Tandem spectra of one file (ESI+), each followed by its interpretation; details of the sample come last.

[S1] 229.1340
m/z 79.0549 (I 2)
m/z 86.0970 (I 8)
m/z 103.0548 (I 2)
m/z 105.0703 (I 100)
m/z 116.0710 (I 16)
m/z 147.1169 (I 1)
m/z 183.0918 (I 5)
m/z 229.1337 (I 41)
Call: Best ion formula, uncertain: C14H17N2O+. Confidence 0.59. Eluted at 2.7 min.
Fragment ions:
86.0970 = C5H12N+ (loss of C9H5NO)
105.0703 = C8H9+ (loss of C6H8N2O)
183.0918 = C12H11N2+ (loss of C2H6O)
229.1337 = precursor

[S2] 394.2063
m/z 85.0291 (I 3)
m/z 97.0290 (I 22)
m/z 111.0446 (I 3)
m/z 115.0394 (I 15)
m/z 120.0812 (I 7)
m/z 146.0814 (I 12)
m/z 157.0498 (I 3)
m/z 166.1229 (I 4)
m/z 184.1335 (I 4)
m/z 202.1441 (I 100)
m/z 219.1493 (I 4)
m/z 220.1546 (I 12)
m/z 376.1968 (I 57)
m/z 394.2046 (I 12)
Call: C17H32NO9+ fits the precursor and fragments; [M+H]+ of C17H31NO9. Structure not assigned. Eluted at 2.7 min.
Fragment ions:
97.0290 = C5H5O2+
115.0394 = C5H7O3+
120.0812 = C8H10N+
146.0814 = C6H12NO3+
202.1441 = C10H20NO3+ (loss of C7H12O6)
220.1546 = C10H22NO4+ (loss of C7H10O5)
376.1968 = C17H30NO8+ (loss of H2O)
394.2046 = precursor

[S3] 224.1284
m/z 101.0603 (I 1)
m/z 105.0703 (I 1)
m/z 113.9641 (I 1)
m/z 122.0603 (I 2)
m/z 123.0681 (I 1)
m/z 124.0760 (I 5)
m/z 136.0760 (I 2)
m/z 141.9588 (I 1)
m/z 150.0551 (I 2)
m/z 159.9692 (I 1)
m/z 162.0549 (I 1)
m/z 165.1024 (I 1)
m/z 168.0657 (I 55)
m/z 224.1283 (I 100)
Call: Ion formula C12H18NO3+; adduct and structure open. Confidence 1.00. Eluted at 2.7 min.
Fragment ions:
124.0760 = C7H10NO+ (loss of C5H8O2)
150.0551 = C8H8NO2+ (loss of C4H10O)
168.0657 = C8H10NO3+ (loss of C4H8)
224.1283 = precursor

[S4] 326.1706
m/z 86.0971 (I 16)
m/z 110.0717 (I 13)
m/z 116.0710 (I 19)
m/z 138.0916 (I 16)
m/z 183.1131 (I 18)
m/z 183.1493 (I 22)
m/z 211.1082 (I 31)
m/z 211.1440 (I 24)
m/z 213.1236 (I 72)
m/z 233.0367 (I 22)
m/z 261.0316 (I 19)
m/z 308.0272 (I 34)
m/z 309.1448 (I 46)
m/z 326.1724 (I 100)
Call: Likely formula C15H23N3O5 ([M+H]+, ion C15H24N3O5+). Confidence 0.98. Eluted at 2.7 min.
Fragment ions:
86.0971 = C5H12N+
110.0717 = C5H8N3+
116.0710 = C5H10NO2+
138.0916 = C8H12NO+ (loss of C7H12N2O4)
183.1131 = C9H15N2O2+ (loss of C6H9NO3)
183.1493 = C10H19N2O+ (loss of C5H5NO4)
211.1082 = C10H15N2O3+ (loss of C5H9NO2)
211.1440 = C11H19N2O2+ (loss of C4H5NO3)
213.1236 = C10H17N2O3+ (loss of C5H7NO2)
309.1448 = C15H21N2O5+ (loss of NH3)
326.1724 = precursor

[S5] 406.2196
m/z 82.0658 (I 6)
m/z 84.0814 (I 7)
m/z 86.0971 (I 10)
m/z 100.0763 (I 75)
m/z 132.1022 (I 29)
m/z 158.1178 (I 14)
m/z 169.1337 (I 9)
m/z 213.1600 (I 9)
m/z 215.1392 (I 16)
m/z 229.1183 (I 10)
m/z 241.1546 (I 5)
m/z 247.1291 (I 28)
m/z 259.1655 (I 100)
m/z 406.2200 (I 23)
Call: Likely formula C17H31N3O8 ([M+H]+, ion C17H32N3O8+). Confidence 0.92. Eluted at 2.7 min.
Fragment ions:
82.0658 = C5H8N+
84.0814 = C5H10N+
86.0971 = C5H12N+
100.0763 = C5H10NO+
132.1022 = C6H14NO2+
158.1178 = C8H16NO2+
169.1337 = C9H17N2O+
213.1600 = C11H21N2O2+ (loss of C6H11NO6)
215.1392 = C10H19N2O3+ (loss of C7H13NO5)
229.1183 = C10H17N2O4+ (loss of C7H15NO4)
241.1546 = C12H21N2O3+ (loss of C5H11NO5)
247.1291 = C10H19N2O5+ (loss of C7H13NO3)
259.1655 = C12H23N2O4+ (loss of C5H9NO4)
406.2200 = precursor

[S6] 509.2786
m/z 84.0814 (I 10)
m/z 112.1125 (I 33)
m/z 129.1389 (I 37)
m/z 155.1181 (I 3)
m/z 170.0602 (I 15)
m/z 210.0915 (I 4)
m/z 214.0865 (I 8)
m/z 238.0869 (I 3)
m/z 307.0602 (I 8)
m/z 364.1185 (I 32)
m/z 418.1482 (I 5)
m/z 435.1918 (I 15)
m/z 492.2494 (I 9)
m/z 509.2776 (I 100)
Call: Likely formula C28H36N4O5 ([M+H]+, ion C28H37N4O5+). Confidence 0.94. Eluted at 2.7 min.
Fragment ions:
84.0814 = C5H10N+
112.1125 = C7H14N+
129.1389 = C7H17N2+
155.1181 = C8H15N2O+
170.0602 = C11H8NO+
210.0915 = C14H12NO+
214.0865 = C13H12NO2+
238.0869 = C15H12NO2+
307.0602 = C18H11O5+
364.1185 = C21H18NO5+ (loss of C7H19N3)
435.1918 = C25H27N2O5+ (loss of C3H10N2)
492.2494 = C28H34N3O5+ (loss of NH3)
509.2776 = precursor

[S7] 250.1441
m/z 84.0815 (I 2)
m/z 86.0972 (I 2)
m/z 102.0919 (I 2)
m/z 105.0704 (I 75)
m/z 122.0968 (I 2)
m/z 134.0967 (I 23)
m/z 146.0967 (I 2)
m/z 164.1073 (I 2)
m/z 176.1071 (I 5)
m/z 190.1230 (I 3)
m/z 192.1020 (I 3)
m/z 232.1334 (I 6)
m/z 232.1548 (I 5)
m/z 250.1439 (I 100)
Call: Best ion formula, uncertain: C14H20NO3+. Confidence 0.50. Eluted at 2.8 min.
Fragment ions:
105.0704 = C8H9+ (loss of C6H11NO3)
134.0967 = C9H12N+ (loss of C5H8O3)
176.1071 = C11H14NO+ (loss of C3H6O2)
232.1334 = C14H18NO2+ (loss of H2O)
250.1439 = precursor

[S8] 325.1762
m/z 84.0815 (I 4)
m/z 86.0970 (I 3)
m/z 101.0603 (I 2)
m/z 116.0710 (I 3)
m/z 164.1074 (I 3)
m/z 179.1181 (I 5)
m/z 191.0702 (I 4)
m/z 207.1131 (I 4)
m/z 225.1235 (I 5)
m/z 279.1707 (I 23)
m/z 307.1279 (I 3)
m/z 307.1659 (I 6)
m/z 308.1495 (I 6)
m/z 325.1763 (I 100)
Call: Ion formula C16H25N2O5+; adduct and structure open. Confidence 0.98. Eluted at 2.8 min.
Fragment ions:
84.0815 = C5H10N+
86.0970 = C5H12N+
101.0603 = C5H9O2+
116.0710 = C5H10NO2+
164.1074 = C10H14NO+ (loss of C6H11NO4)
179.1181 = C10H15N2O+ (loss of C6H10O4)
191.0702 = C11H11O3+ (loss of C5H14N2O2)
207.1131 = C11H15N2O2+ (loss of C5H10O3)
225.1235 = C11H17N2O3+ (loss of C5H8O2)
279.1707 = C15H23N2O3+ (loss of CH2O2)
307.1659 = C16H23N2O4+ (loss of H2O)
308.1495 = C16H22NO5+ (loss of NH3)
325.1763 = precursor

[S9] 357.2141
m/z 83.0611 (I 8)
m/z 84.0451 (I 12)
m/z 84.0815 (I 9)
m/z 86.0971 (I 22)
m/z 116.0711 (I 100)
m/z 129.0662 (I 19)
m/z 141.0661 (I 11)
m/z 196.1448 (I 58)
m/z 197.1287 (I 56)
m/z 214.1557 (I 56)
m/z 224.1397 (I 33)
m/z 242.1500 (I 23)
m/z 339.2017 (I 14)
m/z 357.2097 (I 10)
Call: Likely formula C16H28N4O5 ([M+H]+, ion C16H29N4O5+). Class: Carboxylic acids and derivatives. Confidence 1.00. Eluted at 2.8 min.
Candidates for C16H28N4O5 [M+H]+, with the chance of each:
Gln-Leu-Pro, CC(C)CC(NC(=O)C(N)CCC(N)=O)C(=O)N1CCCC1C(=O)O (46%)
Gln-Ile-Pro, CCC(C)C(NC(=O)C(N)CCC(N)=O)C(=O)N1CCCC1C(=O)O (12%)
something else (42%)
Fragment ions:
83.0611 = C4H7N2+
84.0451 = C4H6NO+
84.0815 = C5H10N+
86.0971 = C5H12N+
116.0711 = C5H10NO2+
129.0662 = C5H9N2O2+
141.0661 = C6H9N2O2+
196.1448 = C10H18N3O+ (loss of C6H11NO4)
197.1287 = C10H17N2O2+ (loss of C6H12N2O3)
214.1557 = C10H20N3O2+ (loss of C6H9NO3)
224.1397 = C11H18N3O2+ (loss of C5H11NO3)
242.1500 = C11H20N3O3+ (loss of C5H9NO2)

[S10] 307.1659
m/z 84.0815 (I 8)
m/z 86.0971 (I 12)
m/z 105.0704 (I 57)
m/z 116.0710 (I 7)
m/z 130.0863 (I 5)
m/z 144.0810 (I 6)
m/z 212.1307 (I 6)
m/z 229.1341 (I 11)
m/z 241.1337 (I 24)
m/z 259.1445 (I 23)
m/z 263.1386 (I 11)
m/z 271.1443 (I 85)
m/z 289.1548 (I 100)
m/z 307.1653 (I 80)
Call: Best ion formula, uncertain: C16H23N2O4+. Confidence 0.72. Eluted at 2.8 min.
Fragment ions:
84.0815 = C5H10N+
86.0971 = C5H12N+
105.0704 = C8H9+
116.0710 = C5H10NO2+ (loss of C11H13NO2)
130.0863 = C6H12NO2+ (loss of C10H11NO2)
144.0810 = C10H10N+ (loss of C6H13NO4)
229.1341 = C14H17N2O+ (loss of C2H6O3)
241.1337 = C15H17N2O+ (loss of CH6O3)
259.1445 = C15H19N2O2+ (loss of CH4O2)
263.1386 = C14H19N2O3+ (loss of C2H4O)
271.1443 = C16H19N2O2+ (loss of 2 H2O)
289.1548 = C16H21N2O3+ (loss of H2O)
307.1653 = precursor

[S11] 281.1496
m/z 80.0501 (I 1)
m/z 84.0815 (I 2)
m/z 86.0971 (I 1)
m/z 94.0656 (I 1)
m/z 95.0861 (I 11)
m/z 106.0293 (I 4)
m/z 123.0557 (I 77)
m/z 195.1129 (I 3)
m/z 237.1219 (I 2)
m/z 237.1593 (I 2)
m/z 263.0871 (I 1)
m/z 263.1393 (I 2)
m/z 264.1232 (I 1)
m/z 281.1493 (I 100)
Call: Best ion formula, uncertain: C14H21N2O4+. Confidence 0.72. Eluted at 2.8 min.
Fragment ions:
95.0861 = C7H11+ (loss of C7H10N2O4)
106.0293 = C6H4NO+ (loss of C8H17NO3)
123.0557 = C6H7N2O+ (loss of C8H14O3)
281.1493 = precursor

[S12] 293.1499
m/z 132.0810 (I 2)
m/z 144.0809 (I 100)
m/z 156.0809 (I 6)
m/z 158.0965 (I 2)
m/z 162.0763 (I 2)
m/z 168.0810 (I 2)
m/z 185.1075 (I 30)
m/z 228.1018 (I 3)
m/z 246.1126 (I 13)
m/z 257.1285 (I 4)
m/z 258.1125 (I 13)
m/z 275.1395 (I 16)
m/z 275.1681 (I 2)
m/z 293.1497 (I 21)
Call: Likely formula C15H20N2O4 ([M+H]+, ion C15H21N2O4+). Confidence 0.81. Eluted at 2.8 min.
Candidates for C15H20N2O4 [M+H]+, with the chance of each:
2-[2-(1H-indol-3-yl)ethylamino]oxane-3,4,5-triol, OC1COC(NCCc2c[nH]c3ccccc23)C(O)C1O (8%)
OCC(O)C(O)C(O)C1NCCc2c1[nH]c1ccccc21 (in silico) (8%)
something else (84%)
Fragment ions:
144.0809 = C10H10N+ (loss of C5H11NO4)
156.0809 = C11H10N+ (loss of C4H11NO4)
185.1075 = C12H13N2+ (loss of C3H8O4)
246.1126 = C14H16NO3+ (loss of CH5NO)
258.1125 = C15H16NO3+ (loss of H2O + NH3)
275.1395 = C15H19N2O3+ (loss of H2O)
293.1497 = precursor

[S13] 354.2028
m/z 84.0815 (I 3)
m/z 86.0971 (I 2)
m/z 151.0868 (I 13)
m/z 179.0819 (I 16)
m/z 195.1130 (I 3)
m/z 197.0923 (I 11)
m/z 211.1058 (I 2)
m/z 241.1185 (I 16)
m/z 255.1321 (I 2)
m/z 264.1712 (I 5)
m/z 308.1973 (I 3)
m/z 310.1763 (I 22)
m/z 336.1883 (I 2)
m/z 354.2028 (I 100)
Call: Best ion formula, uncertain: C17H28N3O5+. Confidence 0.78. Eluted at 2.8 min.
Fragment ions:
84.0815 = C5H10N+
86.0971 = C5H12N+
151.0868 = C8H11N2O+
179.0819 = C9H11N2O2+ (loss of C8H17NO3)
195.1130 = C10H15N2O2+ (loss of C7H13NO3)
197.0923 = C9H13N2O3+ (loss of C8H15NO2)
241.1185 = C11H17N2O4+ (loss of C6H11NO)
264.1712 = C14H22N3O2+ (loss of C3H6O3)
308.1973 = C16H26N3O3+ (loss of CH2O2)
310.1763 = C15H24N3O4+ (loss of C2H4O)
354.2028 = precursor

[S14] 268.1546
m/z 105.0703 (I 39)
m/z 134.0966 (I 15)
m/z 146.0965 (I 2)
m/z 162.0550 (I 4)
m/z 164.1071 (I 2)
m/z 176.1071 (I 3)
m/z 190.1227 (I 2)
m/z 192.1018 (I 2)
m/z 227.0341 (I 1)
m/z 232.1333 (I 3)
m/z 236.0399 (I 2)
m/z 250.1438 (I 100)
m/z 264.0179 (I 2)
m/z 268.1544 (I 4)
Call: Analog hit: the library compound | OCC(O)C(O)C(O)C(CO)NCCc1ccccc1 | [M+H]+ | delta -18.0106 | -H2O. That gives C14H22NO4+. Most simply water lost: an anhydro form, or an in-source dehydration ion of the same compound, position undetermined. The link is tentative. Eluted at 2.8 min.
Fragment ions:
105.0703 = C8H9+ (loss of C6H13NO4)
134.0966 = C9H12N+ (loss of C5H10O4)
146.0965 = C10H12N+ (loss of C4H10O4)
164.1071 = C10H14NO+ (loss of C4H8O3)
176.1071 = C11H14NO+ (loss of C3H8O3)
232.1333 = C14H18NO2+ (loss of 2 H2O)
250.1438 = C14H20NO3+ (loss of H2O)
268.1544 = precursor

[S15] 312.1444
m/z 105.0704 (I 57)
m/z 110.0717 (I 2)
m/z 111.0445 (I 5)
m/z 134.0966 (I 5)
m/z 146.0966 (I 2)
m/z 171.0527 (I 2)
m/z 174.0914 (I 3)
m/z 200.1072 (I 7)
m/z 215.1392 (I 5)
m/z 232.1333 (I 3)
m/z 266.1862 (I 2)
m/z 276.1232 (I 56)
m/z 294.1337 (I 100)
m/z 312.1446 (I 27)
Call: Likely formula C15H21NO6 ([M+H]+, ion C15H22NO6+). Confidence 0.86. Eluted at 2.8 min.
Fragment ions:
105.0704 = C8H9+
111.0445 = C6H7O2+
134.0966 = C9H12N+ (loss of C6H10O6)
200.1072 = C13H14NO+ (loss of C2H8O5)
276.1232 = C15H18NO4+ (loss of 2 H2O)
294.1337 = C15H20NO5+ (loss of H2O)
312.1446 = precursor

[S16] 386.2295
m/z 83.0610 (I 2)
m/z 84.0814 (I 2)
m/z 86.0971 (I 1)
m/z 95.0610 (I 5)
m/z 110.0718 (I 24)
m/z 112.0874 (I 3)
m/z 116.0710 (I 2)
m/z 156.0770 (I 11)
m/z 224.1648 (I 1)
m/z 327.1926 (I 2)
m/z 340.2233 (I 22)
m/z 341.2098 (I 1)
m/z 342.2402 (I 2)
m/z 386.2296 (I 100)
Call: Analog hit: a known compound | CCCCCC(C)NC(Cc1cnc[nH]1)C(=O)O | [M+H]+ | delta +132.0423 | +C5H8O4. So [M+H]+ of C18H31N3O6. The scaffold is a hypothesis. Eluted at 2.8 min.
Fragment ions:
83.0610 = C4H7N2+
95.0610 = C5H7N2+
110.0718 = C5H8N3+
112.0874 = C5H10N3+
156.0770 = C6H10N3O2+
340.2233 = C17H30N3O4+ (loss of CH2O2)
342.2402 = C17H32N3O4+ (loss of CO2)
386.2296 = precursor

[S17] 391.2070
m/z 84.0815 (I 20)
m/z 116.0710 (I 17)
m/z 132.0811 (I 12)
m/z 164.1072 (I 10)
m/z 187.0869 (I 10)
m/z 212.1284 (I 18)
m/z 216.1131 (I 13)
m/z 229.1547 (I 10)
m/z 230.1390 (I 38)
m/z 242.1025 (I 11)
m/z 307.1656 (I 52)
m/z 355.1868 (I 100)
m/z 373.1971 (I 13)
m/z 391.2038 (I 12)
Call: Likely formula C17H30N2O8 ([M+H]+, ion C17H31N2O8+). Class: Carboxylic acids and derivatives. Confidence 0.96. Eluted at 2.8 min.
Candidates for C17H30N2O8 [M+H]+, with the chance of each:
CC(C)CC(NCC(=O)C(O)C(O)C(O)CO)C(=O)N1CCCC1C(=O)O (in silico) (15%)
something else (85%)
Fragment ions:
84.0815 = C5H10N+
116.0710 = C5H10NO2+
132.0811 = C9H10N+
164.1072 = C10H14NO+
187.0869 = C11H11N2O+
212.1284 = C11H18NO3+ (loss of C6H13NO5)
229.1547 = C11H21N2O3+ (loss of C6H10O5)
230.1390 = C11H20NO4+ (loss of C6H11NO4)
242.1025 = C11H16NO5+ (loss of C6H15NO3)
307.1656 = C16H23N2O4+ (loss of CH8O4)
355.1868 = C17H27N2O6+ (loss of 2 H2O)
373.1971 = C17H29N2O7+ (loss of H2O)
391.2038 = precursor

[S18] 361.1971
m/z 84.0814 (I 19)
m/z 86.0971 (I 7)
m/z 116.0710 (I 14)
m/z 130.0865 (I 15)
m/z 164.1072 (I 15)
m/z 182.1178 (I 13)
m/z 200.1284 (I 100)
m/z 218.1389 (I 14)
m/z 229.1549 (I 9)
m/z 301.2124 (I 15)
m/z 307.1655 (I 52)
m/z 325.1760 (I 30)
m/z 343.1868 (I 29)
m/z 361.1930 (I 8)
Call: Likely formula C16H28N2O7 ([M+H]+, ion C16H29N2O7+). Class: Carboxylic acids and derivatives. Confidence 0.78. Eluted at 2.8 min.
Fragment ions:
84.0814 = C5H10N+
86.0971 = C5H12N+
116.0710 = C5H10NO2+
130.0865 = C6H12NO2+
164.1072 = C10H14NO+ (loss of C6H15NO6)
182.1178 = C10H16NO2+ (loss of C6H13NO5)
200.1284 = C10H18NO3+ (loss of C6H11NO4)
218.1389 = C10H20NO4+ (loss of C6H9NO3)
229.1549 = C11H21N2O3+ (loss of C5H8O4)
307.1655 = C16H23N2O4+ (loss of 3 H2O)
325.1760 = C16H25N2O5+ (loss of 2 H2O)
343.1868 = C16H27N2O6+ (loss of H2O)

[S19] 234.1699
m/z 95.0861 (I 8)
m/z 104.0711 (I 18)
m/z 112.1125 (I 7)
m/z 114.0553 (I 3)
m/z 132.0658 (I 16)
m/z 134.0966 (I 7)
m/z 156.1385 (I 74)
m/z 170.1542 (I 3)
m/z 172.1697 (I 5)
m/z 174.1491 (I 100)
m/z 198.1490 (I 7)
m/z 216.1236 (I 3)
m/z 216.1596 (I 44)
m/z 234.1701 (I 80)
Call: Likely formula C11H23NO4 ([M+H]+, ion C11H24NO4+). Confidence 0.97. Eluted at 2.9 min.
Candidates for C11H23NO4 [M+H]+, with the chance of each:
CCCCCC(O)C(CC(=O)O)NCCO (in silico) (10%)
something else (90%)
Fragment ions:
95.0861 = C7H11+ (loss of C4H13NO4)
104.0711 = C4H10NO2+ (loss of C7H14O2)
112.1125 = C7H14N+ (loss of C4H10O4)
132.0658 = C5H10NO3+ (loss of C6H14O)
134.0966 = C9H12N+ (loss of C2H12O4)
156.1385 = C9H18NO+ (loss of C2H6O3)
172.1697 = C10H22NO+ (loss of CH2O3)
174.1491 = C9H20NO2+ (loss of C2H4O2)
198.1490 = C11H20NO2+ (loss of 2 H2O)
216.1596 = C11H22NO3+ (loss of H2O)
234.1701 = precursor

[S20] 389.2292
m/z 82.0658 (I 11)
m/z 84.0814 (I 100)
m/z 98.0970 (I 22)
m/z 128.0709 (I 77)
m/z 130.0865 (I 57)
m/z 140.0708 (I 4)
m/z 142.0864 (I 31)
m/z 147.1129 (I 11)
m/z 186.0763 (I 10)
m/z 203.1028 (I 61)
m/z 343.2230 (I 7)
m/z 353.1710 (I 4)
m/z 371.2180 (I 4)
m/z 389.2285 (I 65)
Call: Likely formula C18H32N2O7 ([M+H]+, ion C18H33N2O7+). Class: Carboxylic acids and derivatives. Confidence 0.95. Eluted at 2.9 min.
Fragment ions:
82.0658 = C5H8N+
84.0814 = C5H10N+
98.0970 = C6H12N+
128.0709 = C6H10NO2+
130.0865 = C6H12NO2+
142.0864 = C7H12NO2+
147.1129 = C6H15N2O2+
186.0763 = C8H12NO4+
203.1028 = C8H15N2O4+ (loss of C10H18O3)
343.2230 = C17H31N2O5+ (loss of CH2O2)
371.2180 = C18H31N2O6+ (loss of H2O)
389.2285 = precursor

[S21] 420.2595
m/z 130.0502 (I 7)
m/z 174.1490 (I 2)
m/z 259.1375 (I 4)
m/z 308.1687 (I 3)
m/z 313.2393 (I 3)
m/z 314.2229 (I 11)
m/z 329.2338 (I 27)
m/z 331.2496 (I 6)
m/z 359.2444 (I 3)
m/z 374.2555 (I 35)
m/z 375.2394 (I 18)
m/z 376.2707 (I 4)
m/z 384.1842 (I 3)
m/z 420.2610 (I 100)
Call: Precursor ion composition C20H38NO8+; no structure assigned. Eluted at 2.9 min.
Fragment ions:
130.0502 = C5H8NO3+
174.1490 = C9H20NO2+
313.2393 = C18H33O4+ (loss of C2H5NO4)
329.2338 = C18H33O5+ (loss of C2H5NO3)
331.2496 = C18H35O5+ (loss of C2H3NO3)
359.2444 = C19H35O6+ (loss of CH3NO2)
374.2555 = C19H36NO6+ (loss of CH2O2)
375.2394 = C19H35O7+ (loss of CH3NO)
376.2707 = C19H38NO6+ (loss of CO2)
420.2610 = precursor

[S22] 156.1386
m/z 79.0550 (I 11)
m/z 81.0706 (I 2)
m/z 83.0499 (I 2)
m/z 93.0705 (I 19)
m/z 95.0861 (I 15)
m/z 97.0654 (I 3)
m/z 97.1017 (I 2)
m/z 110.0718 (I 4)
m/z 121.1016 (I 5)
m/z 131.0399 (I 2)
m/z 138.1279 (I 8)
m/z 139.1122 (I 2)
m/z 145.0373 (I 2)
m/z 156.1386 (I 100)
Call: Ion formula C9H18NO+; adduct and structure open. May be an in-source fragment. Confidence 0.99. Eluted at 2.9 min.
Fragment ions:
79.0550 = C6H7+ (loss of C3H11NO)
81.0706 = C6H9+ (loss of C3H9NO)
83.0499 = C5H7O+ (loss of C4H11N)
93.0705 = C7H9+ (loss of C2H9NO)
95.0861 = C7H11+ (loss of C2H7NO)
97.0654 = C6H9O+ (loss of C3H9N)
97.1017 = C7H13+ (loss of C2H5NO)
121.1016 = C9H13+ (loss of H2O + NH3)
138.1279 = C9H16N+ (loss of H2O)
139.1122 = C9H15O+ (loss of NH3)
156.1386 = precursor

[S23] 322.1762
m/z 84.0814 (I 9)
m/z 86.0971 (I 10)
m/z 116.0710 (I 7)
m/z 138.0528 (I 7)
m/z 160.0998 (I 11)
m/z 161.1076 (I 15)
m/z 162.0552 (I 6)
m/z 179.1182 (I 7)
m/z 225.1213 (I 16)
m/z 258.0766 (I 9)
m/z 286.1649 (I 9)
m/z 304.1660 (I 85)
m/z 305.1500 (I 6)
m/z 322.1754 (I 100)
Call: Ion formula C16H24N3O4+; adduct and structure open. Confidence 0.98. Eluted at 2.9 min.
Fragment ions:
84.0814 = C5H10N+
86.0971 = C5H12N+
116.0710 = C5H10NO2+
160.0998 = C10H12N2+•
161.1076 = C10H13N2+ (loss of C6H11NO4)
162.0552 = C9H8NO2+ (loss of C7H16N2O2)
179.1182 = C10H15N2O+ (loss of C6H9NO3)
304.1660 = C16H22N3O3+ (loss of H2O)
305.1500 = C16H21N2O4+ (loss of NH3)
322.1754 = precursor

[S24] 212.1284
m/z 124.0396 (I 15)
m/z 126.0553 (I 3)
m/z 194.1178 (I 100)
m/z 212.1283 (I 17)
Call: Likely formula C11H17NO3 ([M+H]+, ion C11H18NO3+). Confidence 0.97. Eluted at 3.0 min.
Candidates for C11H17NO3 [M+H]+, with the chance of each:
isoproterenol, CC(C)NCC(O)c1ccc(O)c(O)c1 (16%)
something else (84%)
Fragment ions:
124.0396 = C6H6NO2+ (loss of C5H12O)
194.1178 = C11H16NO2+ (loss of H2O)
212.1283 = precursor

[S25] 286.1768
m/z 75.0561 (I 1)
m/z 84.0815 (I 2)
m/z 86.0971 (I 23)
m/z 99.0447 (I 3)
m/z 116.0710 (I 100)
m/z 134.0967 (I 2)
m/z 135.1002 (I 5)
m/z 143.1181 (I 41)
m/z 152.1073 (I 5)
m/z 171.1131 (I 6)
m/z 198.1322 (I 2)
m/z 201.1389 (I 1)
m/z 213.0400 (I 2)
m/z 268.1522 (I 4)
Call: Likely formula C13H23N3O4 ([M+H]+, ion C13H24N3O4+). Class: Carboxylic acids and derivatives. Confidence 0.96. Eluted at 3.0 min.
Candidates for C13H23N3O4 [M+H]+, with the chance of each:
Gly-Leu-Pro, CC(C)CC(NC(=O)CN)C(=O)N1CCCC1C(=O)O (14%)
Ala-Val-Pro, CC(N)C(=O)NC(C(=O)N1CCCC1C(=O)O)C(C)C (9%)
Gly-Ile-Pro, CCC(C)C(NC(=O)CN)C(=O)N1CCCC1C(=O)O (6%)
CC(C)CC(N)C(=O)NCC(=O)N1CCCC1C(=O)O (6%)
Val-Ala-Pro, CC(NC(=O)C(N)C(C)C)C(=O)N1CCCC1C(=O)O (3%)
something else (62%)
Fragment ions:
86.0971 = C5H12N+
116.0710 = C5H10NO2+ (loss of C8H14N2O2)
143.1181 = C7H15N2O+ (loss of C6H9NO3)
152.1073 = C9H14NO+ (loss of C4H10N2O3)
171.1131 = C8H15N2O2+ (loss of C5H9NO2)

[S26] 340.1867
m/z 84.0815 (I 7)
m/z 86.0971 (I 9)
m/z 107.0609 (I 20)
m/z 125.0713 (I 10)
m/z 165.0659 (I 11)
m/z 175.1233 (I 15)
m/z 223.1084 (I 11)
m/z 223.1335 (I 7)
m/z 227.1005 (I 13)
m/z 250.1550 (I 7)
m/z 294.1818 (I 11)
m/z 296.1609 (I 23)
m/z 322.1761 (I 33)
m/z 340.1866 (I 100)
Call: Best ion formula, uncertain: C16H26N3O5+. This ion alone may not settle the call. Confidence 0.63. Eluted at 3.0 min.
Fragment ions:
84.0815 = C5H10N+
86.0971 = C5H12N+
107.0609 = C6H7N2+
125.0713 = C6H9N2O+
165.0659 = C8H9N2O2+ (loss of C8H17NO3)
175.1233 = C11H15N2+ (loss of C5H11NO5)
223.1084 = C11H15N2O3+ (loss of C5H11NO2)
223.1335 = C13H19O3+ (loss of C3H7N3O2)
250.1550 = C13H20N3O2+ (loss of C3H6O3)
294.1818 = C15H24N3O3+ (loss of CH2O2)
296.1609 = C14H22N3O4+ (loss of C2H4O)
322.1761 = C16H24N3O4+ (loss of H2O)
340.1866 = precursor

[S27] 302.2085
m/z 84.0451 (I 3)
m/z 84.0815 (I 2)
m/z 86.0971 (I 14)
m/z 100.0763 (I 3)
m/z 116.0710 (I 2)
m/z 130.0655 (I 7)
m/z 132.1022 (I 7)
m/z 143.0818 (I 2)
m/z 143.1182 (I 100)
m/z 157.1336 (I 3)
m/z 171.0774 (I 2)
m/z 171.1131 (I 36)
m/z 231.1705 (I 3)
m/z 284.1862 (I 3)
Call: Likely formula C14H27N3O4 ([M+H]+, ion C14H28N3O4+). Confidence 0.98. Eluted at 3.0 min.
Candidates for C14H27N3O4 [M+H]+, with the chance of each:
Ala-Val-Leu, CC(C)CC(NC(=O)C(NC(=O)C(C)N)C(C)C)C(=O)O (9%)
Ala-Val-Ile, CCC(C)C(NC(=O)C(NC(=O)C(C)N)C(C)C)C(=O)O (6%)
something else (85%)
Fragment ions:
86.0971 = C5H12N+
130.0655 = C9H8N+ (loss of C5H20N2O4)
132.1022 = C6H14NO2+ (loss of C8H14N2O2)
143.1182 = C7H15N2O+ (loss of C7H13NO3)
171.1131 = C8H15N2O2+ (loss of C6H13NO2)

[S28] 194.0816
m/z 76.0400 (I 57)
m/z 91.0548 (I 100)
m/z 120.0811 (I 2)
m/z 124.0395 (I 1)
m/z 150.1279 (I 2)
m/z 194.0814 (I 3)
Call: C10H11NO3, seen as [M+H]+; assigned to Phenylacetylglycine, O=C(O)CNC(=O)Cc1ccccc1. Class: Carboxylic acids and derivatives. Confidence 0.92. Eluted at 3.0 min.
Candidates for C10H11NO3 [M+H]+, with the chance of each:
Phenylacetylglycine, O=C(O)CNC(=O)Cc1ccccc1 (92%)
something else (8%)
Fragment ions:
76.0400 = C2H6NO2+ (loss of C8H6O)
91.0548 = C7H7+ benzyl/tropylium
194.0814 = precursor

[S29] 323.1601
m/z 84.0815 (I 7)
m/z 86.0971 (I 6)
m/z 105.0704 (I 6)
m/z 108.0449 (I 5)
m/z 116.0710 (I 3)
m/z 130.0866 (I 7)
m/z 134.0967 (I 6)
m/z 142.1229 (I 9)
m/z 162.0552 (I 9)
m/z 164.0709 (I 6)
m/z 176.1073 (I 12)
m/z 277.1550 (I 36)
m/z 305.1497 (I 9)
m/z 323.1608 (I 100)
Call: Likely formula C16H22N2O5 ([M+H]+, ion C16H23N2O5+). Confidence 0.82. Eluted at 3.0 min.
Fragment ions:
84.0815 = C5H10N+
86.0971 = C5H12N+
105.0704 = C8H9+
108.0449 = C6H6NO+
116.0710 = C5H10NO2+
130.0866 = C6H12NO2+ (loss of C10H11NO3)
134.0967 = C9H12N+ (loss of C7H11NO5)
142.1229 = C8H16NO+ (loss of C8H7NO4)
162.0552 = C9H8NO2+ (loss of C7H15NO3)
164.0709 = C9H10NO2+ (loss of C7H13NO3)
176.1073 = C11H14NO+ (loss of C5H9NO4)
277.1550 = C15H21N2O3+ (loss of CH2O2)
305.1497 = C16H21N2O4+ (loss of H2O)
323.1608 = precursor

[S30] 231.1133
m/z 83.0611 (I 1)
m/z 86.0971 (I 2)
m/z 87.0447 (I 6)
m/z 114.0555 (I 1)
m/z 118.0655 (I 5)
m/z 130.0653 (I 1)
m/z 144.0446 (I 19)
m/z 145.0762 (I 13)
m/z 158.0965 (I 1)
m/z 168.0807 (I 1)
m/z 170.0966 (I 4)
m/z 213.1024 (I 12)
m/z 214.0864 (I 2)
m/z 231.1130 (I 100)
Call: Likely formula C13H14N2O2 ([M+H]+, ion C13H15N2O2+). Class: Indoles and derivatives. Confidence 0.78. Eluted at 3.1 min.
Fragment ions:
83.0611 = C4H7N2+ (loss of C9H8O2)
87.0447 = C4H7O2+ (loss of C9H8N2)
114.0555 = C5H8NO2+ (loss of C8H7N)
118.0655 = C8H8N+ (loss of C5H7NO2)
130.0653 = C9H8N+ (loss of C4H7NO2)
144.0446 = C9H6NO+ (loss of C4H9NO)
145.0762 = C9H9N2+ (loss of C4H6O2)
158.0965 = C11H12N+ (loss of C2H3NO2)
168.0807 = C12H10N+ (loss of CH5NO2)
170.0966 = C12H12N+ (loss of CH3NO2)
213.1024 = C13H13N2O+ (loss of H2O)
214.0864 = C13H12NO2+ (loss of NH3)
231.1130 = precursor

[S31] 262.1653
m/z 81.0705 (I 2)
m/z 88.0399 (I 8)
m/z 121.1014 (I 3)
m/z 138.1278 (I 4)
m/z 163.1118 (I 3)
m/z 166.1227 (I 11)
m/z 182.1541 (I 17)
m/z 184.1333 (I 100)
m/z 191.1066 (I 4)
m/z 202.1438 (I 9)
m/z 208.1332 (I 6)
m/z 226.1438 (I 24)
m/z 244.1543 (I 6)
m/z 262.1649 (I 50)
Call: Ion formula C12H24NO5+; adduct and structure open. Confidence 1.00. Eluted at 3.1 min.
Fragment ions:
88.0399 = C3H6NO2+ (loss of C9H18O3)
166.1227 = C10H16NO+ (loss of C2H8O4)
182.1541 = C11H20NO+ (loss of CH4O4)
184.1333 = C10H18NO2+ (loss of C2H6O3)
202.1438 = C10H20NO3+ (loss of C2H4O2)
208.1332 = C12H18NO2+ (loss of 3 H2O)
226.1438 = C12H20NO3+ (loss of 2 H2O)
244.1543 = C12H22NO4+ (loss of H2O)
262.1649 = precursor

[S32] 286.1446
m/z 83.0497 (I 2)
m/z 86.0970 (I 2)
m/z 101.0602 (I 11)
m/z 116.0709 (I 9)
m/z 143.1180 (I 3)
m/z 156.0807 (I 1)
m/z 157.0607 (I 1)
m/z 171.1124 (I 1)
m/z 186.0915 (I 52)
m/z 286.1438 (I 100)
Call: Ion formula C17H20NO3+; adduct and structure open. Confidence 0.99. Eluted at 3.1 min.
Fragment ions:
83.0497 = C5H7O+
101.0602 = C5H9O2+ (loss of C12H11NO)
116.0709 = C5H10NO2+ (loss of C12H10O)
186.0915 = C12H12NO+ (loss of C5H8O2)
286.1438 = precursor

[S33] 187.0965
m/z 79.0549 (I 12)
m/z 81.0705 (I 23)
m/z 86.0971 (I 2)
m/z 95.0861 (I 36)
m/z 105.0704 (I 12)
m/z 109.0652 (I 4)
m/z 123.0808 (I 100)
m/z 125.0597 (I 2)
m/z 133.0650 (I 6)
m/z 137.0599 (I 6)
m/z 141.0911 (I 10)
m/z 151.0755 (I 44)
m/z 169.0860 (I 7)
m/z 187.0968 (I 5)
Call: Likely formula C9H14O4 ([M+H]+, ion C9H15O4+). Confidence 0.88. Eluted at 3.1 min.
Fragment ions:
79.0549 = C6H7+ (loss of C3H8O4)
81.0705 = C6H9+ (loss of C3H6O4)
95.0861 = C7H11+ (loss of C2H4O4)
105.0704 = C8H9+ (loss of CH6O4)
123.0808 = C8H11O+ (loss of CH2O2 + H2O)
133.0650 = C9H9O+ (loss of 3 H2O)
137.0599 = C8H9O2+ (loss of CH6O2)
141.0911 = C8H13O2+ (loss of CH2O2)
151.0755 = C9H11O2+ (loss of 2 H2O)
169.0860 = C9H13O3+ (loss of H2O)
187.0968 = precursor

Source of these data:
Species: Mus musculus
MS platform: Q Exactive
Preparation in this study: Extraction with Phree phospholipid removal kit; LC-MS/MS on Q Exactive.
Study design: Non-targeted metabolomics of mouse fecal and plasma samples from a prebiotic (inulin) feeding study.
Extract: Phree phospholipid removal kit
Material: feces
Treatment: inulin prebiotic
Project: Plasma and Fecal Samples
